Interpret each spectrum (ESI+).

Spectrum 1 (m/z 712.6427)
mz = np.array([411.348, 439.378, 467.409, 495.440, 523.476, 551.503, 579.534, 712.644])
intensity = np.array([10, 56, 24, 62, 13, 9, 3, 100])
Level 3: TG 40:0 | C43H82O6 | [M+NH4]+. It comes off at 573 s.
Annotated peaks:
  411.348 C25H47O4+
  439.378 C27H51O4+
  467.409 C29H55O4+
  495.440 C31H59O4+
  523.476 C33H63O4+ (loss of C10H23NO2)
  551.503 C35H67O4+ (loss of C8H19NO2)
  579.534 C37H71O4+ (loss of C6H15NO2)
  712.644 precursor

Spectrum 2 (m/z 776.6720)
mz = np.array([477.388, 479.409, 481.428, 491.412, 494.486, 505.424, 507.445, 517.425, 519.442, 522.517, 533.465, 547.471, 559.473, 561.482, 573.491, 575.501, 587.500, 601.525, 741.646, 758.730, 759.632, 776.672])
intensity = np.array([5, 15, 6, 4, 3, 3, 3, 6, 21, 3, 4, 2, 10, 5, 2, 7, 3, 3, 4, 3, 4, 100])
triacylglycerol; TG 45:3; C48H86O6; [M+NH4]+. It comes off at 573 s.
Annotated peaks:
  479.409 C30H55O4+
  481.428 C30H57O4+
  491.412 C31H55O4+
  494.486 C36H62+•
  505.424 C32H57O4+
  507.445 C32H59O4+
  517.425 C33H57O4+
  519.442 C33H59O4+
  522.517 C38H66+•
  547.471 C35H63O4+
  559.473 C36H63O4+
  573.491 C37H65O4+
  601.525 C39H69O4+ (loss of C9H21NO2)
  741.646 C48H85O5+ (loss of H2O + NH3)
  776.672 precursor

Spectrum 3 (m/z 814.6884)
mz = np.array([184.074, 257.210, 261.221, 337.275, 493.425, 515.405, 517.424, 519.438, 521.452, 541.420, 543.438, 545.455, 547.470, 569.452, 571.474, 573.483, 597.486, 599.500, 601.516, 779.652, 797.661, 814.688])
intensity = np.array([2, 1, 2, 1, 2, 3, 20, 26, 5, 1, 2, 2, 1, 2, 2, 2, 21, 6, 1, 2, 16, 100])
The ion is best explained as C51H92NO6+. It comes off at 574 s.
Annotated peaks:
  261.221 C18H29O+
  337.275 C21H37O3+
  493.425 C31H57O4+
  517.424 C33H57O4+
  571.474 C37H63O4+
  597.486 C39H65O4+
  814.688 precursor

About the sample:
Organism or sample type: Homo sapiens
Study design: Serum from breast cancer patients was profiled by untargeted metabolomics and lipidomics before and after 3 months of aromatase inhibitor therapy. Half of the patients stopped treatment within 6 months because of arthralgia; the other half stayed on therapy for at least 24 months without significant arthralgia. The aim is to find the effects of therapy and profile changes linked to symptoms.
Time: 3 months
Method: positive mode
Clinical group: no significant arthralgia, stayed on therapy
Material: serum
Treatment: aromatase inhibitor therapy
Title: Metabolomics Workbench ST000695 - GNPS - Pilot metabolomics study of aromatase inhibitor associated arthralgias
